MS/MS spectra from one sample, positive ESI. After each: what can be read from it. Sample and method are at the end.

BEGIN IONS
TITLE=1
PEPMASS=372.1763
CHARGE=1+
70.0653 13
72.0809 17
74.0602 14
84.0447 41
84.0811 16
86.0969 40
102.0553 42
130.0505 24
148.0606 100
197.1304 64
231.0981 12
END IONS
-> Likely formula C16H25N3O7 ([M+H]+, ion C16H26N3O7+). Class: Polypeptides. Eluted at 5.8 min. Energy setting: 32.
Candidates, with the chance of each: CC(C)CC(NC(=O)C1CCC(=O)N1)C(=O)NC(CCC(=O)O)C(=O)O as [M+H]+ (in silico): 0.15; Glu-Leu-Glu, CC(C)CC(NC(=O)C(N)CCC(=O)O)C(=O)NC(CCC(=O)O)C(=O)O as [M+H-H2O]+: 0.10; none of these: 0.75
Assigned peaks: 70.0653 C4H8N+; 72.0809 C4H10N+; 74.0602 C3H8NO+; 84.0447 C4H6NO+; 84.0811 C5H10N+; 86.0969 C5H12N+; 102.0553 C4H8NO2+; 130.0505 C5H8NO3+; 148.0606 C5H10NO4+; 231.0981 C9H15N2O5+

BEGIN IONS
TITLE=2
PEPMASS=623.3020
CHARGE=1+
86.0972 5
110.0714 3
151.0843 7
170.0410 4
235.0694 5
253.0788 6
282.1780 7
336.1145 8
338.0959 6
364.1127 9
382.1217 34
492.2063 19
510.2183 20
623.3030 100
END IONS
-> Likely formula C26H44N6O10 ([M+Na]+, ion C26H44N6NaO10+). Class: Polypeptides. Eluted at 6.0 min. Energy setting: 32.
Assigned peaks: 86.0972 C5H12N+; 110.0714 C5H8N3+; 151.0843 C6H12N2NaO+; 235.0694 C9H12N2NaO4+; 253.0788 C6H13N4O7+; 282.1780 C9H24N5O5+; 364.1127 C14H19N3NaO7+; 492.2063 C20H31N5NaO8+; 510.2183 C20H33N5NaO9+; 623.3030 C26H44N6NaO10+ (precursor)

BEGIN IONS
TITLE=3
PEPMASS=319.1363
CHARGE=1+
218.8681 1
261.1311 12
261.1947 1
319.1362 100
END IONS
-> Composition C12H24NaO8+; not identified further. Eluted at 5.9 min. Energy setting: 32.
Assigned peaks: 261.1311 C10H22NaO6+; 319.1362 C12H24NaO8+ (precursor)

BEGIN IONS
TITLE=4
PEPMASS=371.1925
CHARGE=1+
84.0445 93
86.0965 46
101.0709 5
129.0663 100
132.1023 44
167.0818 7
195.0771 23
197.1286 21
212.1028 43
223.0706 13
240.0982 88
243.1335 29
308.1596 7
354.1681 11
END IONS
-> Likely formula C16H26N4O6 ([M+H]+, ion C16H27N4O6+). Eluted at 6.6 min. Energy setting: 32.
Candidates for C16H26N4O6 [M+H]+, with the chance of each: CC(C)CC(NC(=O)C(CCC(N)=O)NC(=O)C1CCC(=O)N1)C(=O)O (in silico): 0.09; CCC(C)C(NC(=O)C(CCC(N)=O)NC(=O)C1CCC(=O)N1)C(=O)O (in silico): 0.03; none of these: 0.88
Assigned peaks: 84.0445 C4H6NO+; 86.0965 C5H12N+; 101.0709 C4H9N2O+; 129.0663 C5H9N2O2+; 132.1023 C6H14NO2+; 167.0818 C8H11N2O2+; 195.0771 C9H11N2O3+; 197.1286 C10H17N2O2+; 212.1028 C9H14N3O3+; 223.0706 C10H11N2O4+; 240.0982 C10H14N3O4+; 243.1335 C11H19N2O4+

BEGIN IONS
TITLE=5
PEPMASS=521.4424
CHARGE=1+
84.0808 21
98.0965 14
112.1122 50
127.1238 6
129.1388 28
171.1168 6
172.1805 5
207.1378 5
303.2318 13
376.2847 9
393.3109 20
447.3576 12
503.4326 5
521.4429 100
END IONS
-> Ion C30H57N4O3+; neutral C30H56N4O3, RDBE 5; structure open. Eluted at 6.3 min. Energy setting: 32.
Assigned peaks: 84.0808 C5H10N+; 98.0965 C6H12N+; 112.1122 C7H14N+; 127.1238 C7H15N2+; 129.1388 C7H17N2+; 171.1168 C13H15+; 172.1805 C9H22N3+; 207.1378 C13H19O2+; 303.2318 C20H31O2+; 376.2847 C23H38NO3+; 393.3109 C23H41N2O3+; 447.3576 C27H47N2O3+; 503.4326 C30H55N4O2+; 521.4429 C30H57N4O3+ (precursor)

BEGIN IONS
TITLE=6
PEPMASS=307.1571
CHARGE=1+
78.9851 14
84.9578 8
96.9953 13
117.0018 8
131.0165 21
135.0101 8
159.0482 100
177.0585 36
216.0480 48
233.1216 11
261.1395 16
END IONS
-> No annotation. Eluted at 6.4 min. Energy setting: 32.

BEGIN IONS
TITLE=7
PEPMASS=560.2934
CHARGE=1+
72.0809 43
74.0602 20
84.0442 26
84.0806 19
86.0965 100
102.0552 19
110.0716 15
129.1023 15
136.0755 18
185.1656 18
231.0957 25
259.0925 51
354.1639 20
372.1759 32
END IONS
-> Likely formula C24H41N5O10 ([M+H]+, ion C24H42N5O10+). Eluted at 6.5 min. Energy setting: 32.
Assigned peaks: 72.0809 C4H10N+; 74.0602 C3H8NO+; 84.0442 C4H6NO+; 84.0806 C5H10N+; 86.0965 C5H12N+; 102.0552 C4H8NO2+; 110.0716 C5H8N3+; 129.1023 C6H13N2O+; 136.0755 C8H10NO+; 185.1656 C10H21N2O+; 231.0957 C7H13N5O4+•; 259.0925 C10H15N2O6+; 372.1759 C16H26N3O7+

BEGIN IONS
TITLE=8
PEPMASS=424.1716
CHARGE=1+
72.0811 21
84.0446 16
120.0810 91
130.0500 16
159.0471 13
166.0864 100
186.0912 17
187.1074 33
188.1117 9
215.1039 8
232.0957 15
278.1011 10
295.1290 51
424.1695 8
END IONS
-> Likely formula C19H25N3O8 ([M+H]+, ion C19H26N3O8+). Class: Carboxylic acids and derivatives. Eluted at 6.1 min. Energy setting: 32.
Candidates for C19H25N3O8 [M+H]+, with the chance of each: NC(CCC(=O)NC(CCC(=O)NC(Cc1ccccc1)C(=O)O)C(=O)O)C(=O)O (in silico): 0.17; NC(CCC(=O)NC(CCC(=O)O)C(=O)NC(Cc1ccccc1)C(=O)O)C(=O)O (in silico): 0.03; none of these: 0.80
Assigned peaks: 72.0811 C4H10N+; 84.0446 C4H6NO+; 120.0810 C8H10N+; 130.0500 C5H8NO3+; 166.0864 C9H12NO2+; 186.0912 C12H12NO+; 187.1074 C8H15N2O3+; 295.1290 C14H19N2O5+; 424.1695 C19H26N3O8+ (precursor)

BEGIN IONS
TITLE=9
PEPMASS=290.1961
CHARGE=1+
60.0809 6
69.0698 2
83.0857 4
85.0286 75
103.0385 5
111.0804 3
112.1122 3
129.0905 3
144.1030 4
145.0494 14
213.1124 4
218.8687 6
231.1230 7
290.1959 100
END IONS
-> [M+H]+ of CAR 7:0;O, C14H27NO5 (rule-based lipid annotation). Only the carbons, unsaturation and extra oxygens of the chain are known. Eluted at 5.8 min. Energy setting: 32.
Assigned peaks: 60.0809 C3H10N+; 83.0857 C6H11+; 85.0286 C4H5O2+; 103.0385 C4H7O3+; 129.0905 C7H13O2+; 144.1030 C7H14NO2+; 145.0494 C6H9O4+; 213.1124 C11H17O4+; 231.1230 C11H19O5+; 290.1959 C14H28NO5+ (precursor)

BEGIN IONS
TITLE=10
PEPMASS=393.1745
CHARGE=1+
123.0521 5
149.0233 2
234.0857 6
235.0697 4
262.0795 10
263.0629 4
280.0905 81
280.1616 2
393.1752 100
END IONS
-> Likely formula C16H26N4O6 ([M+Na]+, ion C16H26N4NaO6+). Eluted at 6.6 min. Energy setting: 32.
Candidates for C16H26N4O6 [M+Na]+, with the chance of each: CCC(C)C(NC(=O)C(CCC(N)=O)NC(=O)C1CCC(=O)N1)C(=O)O (in silico): 0.07; CC(C)CC(NC(=O)C(CCC(N)=O)NC(=O)C1CCC(=O)N1)C(=O)O (in silico): 0.03; none of these: 0.90
Assigned peaks: 234.0857 C9H13N3NaO3+; 235.0697 C9H12N2NaO4+; 262.0795 C10H13N3NaO4+; 280.0905 C10H15N3NaO5+; 393.1752 C16H26N4NaO6+ (precursor)

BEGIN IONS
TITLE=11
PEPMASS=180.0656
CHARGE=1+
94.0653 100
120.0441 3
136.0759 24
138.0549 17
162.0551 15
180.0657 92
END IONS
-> Neutral formula C9H9NO3 ([M+H]+); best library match 4-Acetamidobenzoic acid, SMILES c1cc(C(=O)O)ccc1NC(C)=O. No standard was run, so an isomer is possible. Compound class: Benzenoids / Benzene and substituted derivatives. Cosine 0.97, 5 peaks. Eluted at 6.0 min. Energy setting: 32.
Assigned peaks: 94.0653 C6H8N+; 120.0441 C7H6NO+; 136.0759 C8H10NO+; 138.0549 C7H8NO2+; 162.0551 C9H8NO2+; 180.0657 C9H10NO3+ (precursor)

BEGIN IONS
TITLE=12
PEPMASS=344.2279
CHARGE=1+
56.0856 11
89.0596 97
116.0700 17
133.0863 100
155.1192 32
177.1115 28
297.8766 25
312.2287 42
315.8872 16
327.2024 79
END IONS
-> C14H30O8, seen as [M+NH4]+; assigned to heptaethylene glycol, OCCOCCOCCOCCOCCOCCOCCO. Class: Organooxygen compounds. Eluted at 6.5 min. Energy setting: 32.
Candidates for C14H30O8 [M+NH4]+, with the chance of each: heptaethylene glycol, OCCOCCOCCOCCOCCOCCOCCO: 0.91; none of these: 0.09
Assigned peaks: 89.0596 C4H9O2+ (*CCOCCO); 133.0863 C6H13O3+ (*CCOCCOCCO); 177.1115 C8H17O4+ (*CCOCCOCCOCCO); 327.2024 C14H31O8+

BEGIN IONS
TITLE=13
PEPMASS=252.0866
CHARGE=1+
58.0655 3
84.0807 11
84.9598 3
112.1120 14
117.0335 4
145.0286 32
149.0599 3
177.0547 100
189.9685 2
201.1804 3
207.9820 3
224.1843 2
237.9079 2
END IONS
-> Likely formula C12H13NO5 ([M+H]+, ion C12H14NO5+). Eluted at 6.4 min. Energy setting: 32.
Candidates for C12H13NO5 [M+H]+, with the chance of each: N-feruloylglycine, COc1cc(C=CC(=O)NCC(=O)O)ccc1O: 0.49; none of these: 0.51
Assigned peaks: 84.0807 C5H10N+; 117.0335 C8H5O+; 145.0286 C9H5O2+; 177.0547 C10H9O3+

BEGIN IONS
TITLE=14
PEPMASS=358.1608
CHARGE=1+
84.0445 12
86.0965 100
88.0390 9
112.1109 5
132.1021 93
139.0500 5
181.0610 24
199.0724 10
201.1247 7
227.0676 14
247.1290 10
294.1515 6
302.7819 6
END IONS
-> Likely formula C15H23N3O7 ([M+H]+, ion C15H24N3O7+). Eluted at 6.5 min. Energy setting: 32.
Candidates for C15H23N3O7 [M+H]+, with the chance of each: CCC(C)C(NC(=O)C(CC(=O)O)NC(=O)C1CCC(=O)N1)C(=O)O (in silico): 0.14; none of these: 0.86
Assigned peaks: 84.0445 C4H6NO+; 86.0965 C5H12N+; 88.0390 C3H6NO2+; 132.1021 C6H14NO2+; 139.0500 C6H7N2O2+; 181.0610 C8H9N2O3+; 199.0724 C8H11N2O4+; 247.1290 C10H19N2O5+

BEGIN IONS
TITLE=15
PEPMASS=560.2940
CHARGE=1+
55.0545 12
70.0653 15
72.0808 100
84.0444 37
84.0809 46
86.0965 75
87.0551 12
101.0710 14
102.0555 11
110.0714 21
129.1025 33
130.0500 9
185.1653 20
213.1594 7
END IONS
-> Composition C24H42N5O10+; not identified further. Eluted at 5.8 min. Energy setting: 32.
Assigned peaks: 55.0545 C4H7+; 70.0653 C4H8N+; 72.0808 C4H10N+; 84.0444 C4H6NO+; 84.0809 C5H10N+; 86.0965 C5H12N+; 87.0551 C3H7N2O+; 101.0710 C4H9N2O+; 102.0555 C4H8NO2+; 110.0714 C5H8N3+; 129.1025 C6H13N2O+; 130.0500 C5H8NO3+; 185.1653 C10H21N2O+; 213.1594 C11H21N2O2+

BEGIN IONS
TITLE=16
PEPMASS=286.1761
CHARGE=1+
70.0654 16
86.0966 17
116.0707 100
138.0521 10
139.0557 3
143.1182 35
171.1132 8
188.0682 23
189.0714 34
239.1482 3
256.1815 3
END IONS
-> Likely formula C13H23N3O4 ([M+H]+, ion C13H24N3O4+). Class: Carboxylic acids and derivatives. Eluted at 5.9 min. Energy setting: 32.
Candidates for C13H23N3O4 [M+H]+, with the chance of each: Gly-Ile-Pro, CCC(C)C(NC(=O)CN)C(=O)N1CCCC1C(=O)O: 0.07; Gly-Leu-Pro, CC(C)CC(NC(=O)CN)C(=O)N1CCCC1C(=O)O: 0.06; CC(C)CC(N)C(=O)NCC(=O)N1CCCC1C(=O)O: 0.05; none of these: 0.82
Assigned peaks: 70.0654 C4H8N+; 86.0966 C5H12N+; 116.0707 C5H10NO2+; 143.1182 C7H15N2O+; 171.1132 C8H15N2O2+

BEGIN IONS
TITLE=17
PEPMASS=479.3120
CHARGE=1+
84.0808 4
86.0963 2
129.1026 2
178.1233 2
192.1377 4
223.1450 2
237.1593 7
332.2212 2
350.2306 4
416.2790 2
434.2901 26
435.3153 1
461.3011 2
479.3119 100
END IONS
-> Composition C26H43N2O6+; not identified further. Class: Carboxylic acids and derivatives. Eluted at 6.6 min. Energy setting: 32.
Assigned peaks: 84.0808 C5H10N+; 86.0963 C5H12N+; 129.1026 C6H13N2O+; 178.1233 C11H16NO+; 192.1377 C12H18NO+; 223.1450 C12H19N2O2+; 237.1593 C13H21N2O2+; 416.2790 C25H38NO4+; 434.2901 C25H40NO5+; 461.3011 C26H41N2O5+; 479.3119 C26H43N2O6+ (precursor)

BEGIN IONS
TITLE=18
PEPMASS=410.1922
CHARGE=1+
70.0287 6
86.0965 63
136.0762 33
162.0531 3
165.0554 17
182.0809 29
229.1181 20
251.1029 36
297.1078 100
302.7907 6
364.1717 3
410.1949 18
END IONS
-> Likely formula C19H27N3O7 ([M+H]+, ion C19H28N3O7+). Eluted at 5.9 min. Energy setting: 32.
Assigned peaks: 70.0287 C3H4NO+; 86.0965 C5H12N+; 136.0762 C8H10NO+; 165.0554 C9H9O3+; 182.0809 C9H12NO3+; 229.1181 C10H17N2O4+; 251.1029 C12H15N2O4+; 297.1078 C13H17N2O6+; 410.1949 C19H28N3O7+ (precursor)

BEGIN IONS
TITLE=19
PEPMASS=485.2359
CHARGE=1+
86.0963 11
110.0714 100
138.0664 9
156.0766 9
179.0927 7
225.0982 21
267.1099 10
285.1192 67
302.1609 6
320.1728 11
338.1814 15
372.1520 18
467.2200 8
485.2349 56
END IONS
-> Likely formula C20H32N6O8 ([M+H]+, ion C20H33N6O8+). Class: Polypeptides. Eluted at 6.4 min. Energy setting: 32.
Candidates for C20H32N6O8 [M+H]+, with the chance of each: CCC(C)C(N)C(=O)NC(CO)C(=O)NC(Cc1cnc[nH]1)C(=O)NC(CCC(=O)O)C(=O)O (in silico): 0.07; CC(C)CC(N)C(=O)NC(CO)C(=O)NC(Cc1cnc[nH]1)C(=O)NC(CCC(=O)O)C(=O)O (in silico): 0.03; none of these: 0.90
Assigned peaks: 86.0963 C5H12N+; 110.0714 C5H8N3+; 138.0664 C6H8N3O+; 156.0766 C6H10N3O2+; 179.0927 C8H11N4O+; 225.0982 C9H13N4O3+; 267.1099 C11H15N4O4+; 285.1192 C11H17N4O5+; 320.1728 C15H22N5O3+; 338.1814 C14H28NO8+; 372.1520 C14H22N5O7+; 485.2349 C20H33N6O8+ (precursor)

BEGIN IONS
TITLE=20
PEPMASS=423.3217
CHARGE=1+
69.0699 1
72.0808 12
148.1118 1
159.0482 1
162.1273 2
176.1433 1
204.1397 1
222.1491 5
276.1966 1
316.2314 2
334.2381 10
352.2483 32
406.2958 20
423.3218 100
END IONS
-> Composition C24H43N2O4+; not identified further. Eluted at 5.8 min. Energy setting: 32.
Assigned peaks: 72.0808 C4H10N+; 162.1273 C11H16N+; 222.1491 C13H20NO2+; 276.1966 C17H26NO2+; 334.2381 C20H32NO3+; 352.2483 C20H34NO4+; 406.2958 C24H40NO4+; 423.3218 C24H43N2O4+ (precursor)

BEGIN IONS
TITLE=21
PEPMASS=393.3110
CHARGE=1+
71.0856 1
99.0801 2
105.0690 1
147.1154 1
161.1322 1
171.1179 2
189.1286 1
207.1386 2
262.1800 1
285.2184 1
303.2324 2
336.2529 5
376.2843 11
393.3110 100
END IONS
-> Composition C23H41N2O3+; not identified further. Eluted at 6.3 min. Energy setting: 32.
Assigned peaks: 71.0856 C5H11+; 99.0801 C6H11O+; 105.0690 C8H9+; 161.1322 C12H17+; 171.1179 C13H15+; 189.1286 C13H17O+; 207.1386 C13H19O2+; 262.1800 C16H24NO2+; 285.2184 C15H29N2O3+; 303.2324 C20H31O2+; 336.2529 C20H34NO3+; 376.2843 C23H38NO3+; 393.3110 C23H41N2O3+ (precursor)

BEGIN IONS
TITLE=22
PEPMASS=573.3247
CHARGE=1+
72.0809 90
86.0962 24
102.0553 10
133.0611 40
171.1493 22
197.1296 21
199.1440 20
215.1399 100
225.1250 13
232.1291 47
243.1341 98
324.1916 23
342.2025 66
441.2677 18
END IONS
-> Likely formula C25H44N6O9 ([M+H]+, ion C25H45N6O9+). Class: Carboxylic acids and derivatives. Eluted at 6.5 min. Energy setting: 32.
Candidates for C25H44N6O9 [M+H]+, with the chance of each: CC(C)CC(NC(=O)C(N)CCC(=O)O)C(=O)NC(C(=O)NC(C(=O)NC(CC(N)=O)C(=O)O)C(C)C)C(C)C (in silico): 0.15; none of these: 0.85
Assigned peaks: 72.0809 C4H10N+; 86.0962 C5H12N+; 102.0553 C4H8NO2+; 133.0611 C4H9N2O3+; 171.1493 C9H19N2O+; 197.1296 C10H17N2O2+; 199.1440 C10H19N2O2+; 215.1399 C10H19N2O3+; 232.1291 C9H18N3O4+; 243.1341 C11H19N2O4+; 324.1916 C16H26N3O4+; 342.2025 C16H28N3O5+; 441.2677 C16H37N6O8+

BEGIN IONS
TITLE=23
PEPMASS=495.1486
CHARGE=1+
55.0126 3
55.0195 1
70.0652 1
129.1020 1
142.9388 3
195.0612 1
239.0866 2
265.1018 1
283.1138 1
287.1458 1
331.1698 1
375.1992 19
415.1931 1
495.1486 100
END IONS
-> No confident match or formula. Eluted at 6.2 min. Energy setting: 32.

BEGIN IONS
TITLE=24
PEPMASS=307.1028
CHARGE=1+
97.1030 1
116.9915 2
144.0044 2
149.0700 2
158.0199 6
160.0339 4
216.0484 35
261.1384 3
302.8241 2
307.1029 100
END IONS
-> Unassigned. Eluted at 6.0 min. Energy setting: 32.

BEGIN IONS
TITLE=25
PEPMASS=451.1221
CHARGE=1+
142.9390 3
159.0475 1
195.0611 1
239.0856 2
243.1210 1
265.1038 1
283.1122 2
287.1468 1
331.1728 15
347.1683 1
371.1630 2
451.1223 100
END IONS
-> No confident match or formula. Eluted at 5.7 min. Energy setting: 32.

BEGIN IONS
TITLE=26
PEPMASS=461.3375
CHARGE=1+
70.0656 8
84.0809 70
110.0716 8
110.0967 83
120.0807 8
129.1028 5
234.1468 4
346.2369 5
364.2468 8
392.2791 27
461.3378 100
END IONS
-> Tentative composition C27H45N2O4+. Eluted at 6.3 min. Energy setting: 32.
Assigned peaks: 70.0656 C4H8N+; 84.0809 C5H10N+; 110.0967 C7H12N+; 120.0807 C8H10N+; 129.1028 C6H13N2O+; 346.2369 C21H32NO3+; 392.2791 C23H38NO4+; 461.3378 C27H45N2O4+ (precursor)

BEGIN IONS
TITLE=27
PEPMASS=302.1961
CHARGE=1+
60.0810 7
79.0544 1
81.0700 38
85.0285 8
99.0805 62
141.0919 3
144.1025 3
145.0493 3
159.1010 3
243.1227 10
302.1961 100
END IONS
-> Likely formula C15H27NO5 ([M+H]+, ion C15H28NO5+). Eluted at 6.2 min. Energy setting: 32.
Candidates for C15H27NO5 [M+H]+, with the chance of each: CC1CCCC(CC(=O)OC(CC(=O)[O-])C[N+](C)(C)C)O1 (in silico): 0.12; CCC1CCC(CC(=O)OC(CC(=O)[O-])C[N+](C)(C)C)O1 (in silico): 0.03; none of these: 0.85
Assigned peaks: 60.0810 C3H10N+; 81.0700 C6H9+; 85.0285 C4H5O2+; 99.0805 C6H11O+; 141.0919 C8H13O2+; 144.1025 C7H14NO2+; 145.0493 C6H9O4+; 159.1010 C8H15O3+; 243.1227 C12H19O5+; 302.1961 C15H28NO5+ (precursor)

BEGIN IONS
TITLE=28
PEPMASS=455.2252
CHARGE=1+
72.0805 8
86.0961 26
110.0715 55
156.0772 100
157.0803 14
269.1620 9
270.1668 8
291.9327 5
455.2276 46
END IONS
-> Likely formula C19H30N6O7 ([M+H]+, ion C19H31N6O7+). Class: Polypeptides. Eluted at 6.1 min. Energy setting: 32.
Candidates for C19H30N6O7 [M+H]+, with the chance of each: CCC(C)C(NC(=O)CNC(=O)C(N)CCC(=O)O)C(=O)NC(Cc1cnc[nH]1)C(=O)O (in silico): 0.12; CC(C)CC(NC(=O)CNC(=O)C(N)CCC(=O)O)C(=O)NC(Cc1cnc[nH]1)C(=O)O (in silico): 0.04; none of these: 0.84
Assigned peaks: 72.0805 C4H10N+; 86.0961 C5H12N+; 110.0715 C5H8N3+; 156.0772 C6H10N3O2+; 269.1620 C12H21N4O3+; 270.1668 C9H24N3O6+; 455.2276 C19H31N6O7+ (precursor)

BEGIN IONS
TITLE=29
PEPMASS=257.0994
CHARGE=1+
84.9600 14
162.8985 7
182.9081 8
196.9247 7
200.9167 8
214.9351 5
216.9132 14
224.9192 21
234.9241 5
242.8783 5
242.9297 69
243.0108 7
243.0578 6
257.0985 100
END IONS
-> No annotation. Eluted at 6.4 min. Energy setting: 32.

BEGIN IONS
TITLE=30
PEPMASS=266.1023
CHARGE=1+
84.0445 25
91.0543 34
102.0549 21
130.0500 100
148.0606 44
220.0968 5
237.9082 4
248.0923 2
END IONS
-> Neutral formula C13H15NO5 ([M+H]+); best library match N-Phenylacetylglutamic acid, SMILES O=C(O)CCC(NC(=O)Cc1ccccc1)C(=O)O. Stereochemistry is not determined. Compound class: Organic acids and derivatives / Carboxylic acids and derivatives. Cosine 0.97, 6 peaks. Eluted at 6.6 min. Energy setting: 32.
Assigned peaks: 84.0445 C4H6NO+; 91.0543 C7H7+ benzyl/tropylium; 102.0549 C4H8NO2+; 130.0500 C5H8NO3+; 148.0606 C5H10NO4+ (*NC(CCC(=O)O)C(=O)O); 220.0968 C12H14NO3+

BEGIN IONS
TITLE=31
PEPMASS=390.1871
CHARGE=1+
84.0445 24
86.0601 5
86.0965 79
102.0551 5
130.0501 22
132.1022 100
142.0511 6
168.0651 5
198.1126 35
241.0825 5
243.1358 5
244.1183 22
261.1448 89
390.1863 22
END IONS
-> Likely formula C16H27N3O8 ([M+H]+, ion C16H28N3O8+). Class: Carboxylic acids and derivatives. Eluted at 5.8 min. Energy setting: 32.
Candidates for C16H27N3O8 [M+H]+, with the chance of each: CC(C)CC(NC(=O)CCC(NC(=O)CCC(N)C(=O)O)C(=O)O)C(=O)O (in silico): 0.19; none of these: 0.81
Assigned peaks: 84.0445 C4H6NO+; 86.0601 C4H8NO+; 86.0965 C5H12N+; 102.0551 C4H8NO2+; 130.0501 C5H8NO3+; 132.1022 C6H14NO2+; 168.0651 C8H10NO3+; 198.1126 C10H16NO3+; 241.0825 C10H13N2O5+; 244.1183 C11H18NO5+; 261.1448 C11H21N2O5+; 390.1863 C16H28N3O8+ (precursor)

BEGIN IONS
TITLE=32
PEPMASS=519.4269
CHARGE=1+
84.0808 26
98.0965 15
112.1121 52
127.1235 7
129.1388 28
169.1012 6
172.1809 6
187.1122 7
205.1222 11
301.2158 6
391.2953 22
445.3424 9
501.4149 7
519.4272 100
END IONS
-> The ion is best explained as C30H55N4O3+. Eluted at 6.2 min. Energy setting: 32.
Assigned peaks: 84.0808 C5H10N+; 98.0965 C6H12N+; 112.1121 C7H14N+; 127.1235 C7H15N2+; 129.1388 C7H17N2+; 169.1012 C13H13+; 172.1809 C9H22N3+; 187.1122 C13H15O+; 205.1222 C13H17O2+; 301.2158 C20H29O2+; 391.2953 C23H39N2O3+; 445.3424 C27H45N2O3+; 519.4272 C30H55N4O3+ (precursor)

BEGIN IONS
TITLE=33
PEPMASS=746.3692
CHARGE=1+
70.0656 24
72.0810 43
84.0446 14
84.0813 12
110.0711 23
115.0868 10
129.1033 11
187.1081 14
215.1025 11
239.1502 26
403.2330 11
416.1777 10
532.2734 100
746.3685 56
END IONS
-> Likely formula C30H51N9O13 ([M+H]+, ion C30H52N9O13+). Class: Carboxylic acids and derivatives. Eluted at 5.7 min. Energy setting: 32.
Candidates for C30H51N9O13 [M+H]+, with the chance of each: CC(C)C(N)C(=O)NC(CC(=O)O)C(=O)NC(C(=O)NC(CCCNC(=N)N)C(=O)NC(CCC(=O)O)C(=O)NC(CCC(=O)O)C(=O)O)C(C)C (in silico): 0.13; none of these: 0.87
Assigned peaks: 70.0656 C4H8N+; 72.0810 C4H10N+; 84.0446 C4H6NO+; 84.0813 C5H10N+; 110.0711 C5H8N3+; 115.0868 C5H11N2O+; 129.1033 C6H13N2O+; 187.1081 C8H15N2O3+; 215.1025 C9H15N2O4+; 239.1502 C11H19N4O2+; 403.2330 C20H35O8+; 746.3685 C30H52N9O13+ (precursor)

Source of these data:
Species: Homo sapiens
Acquired on: Thermo Q Exactive HF-X Orbitrap
Preparation in this study: Seminal plasma (50 µL) extracted with methanol containing tryptophan-d5, dried, reconstituted in water-methanol; reversed-phase UPLC HSS T3 C18, Q Exactive HF-X Orbitrap.
This injection: material: seminal plasma; clinical group: low semen quality; birth outcome: Not-live birth; seminal quality: LSQ
Dataset: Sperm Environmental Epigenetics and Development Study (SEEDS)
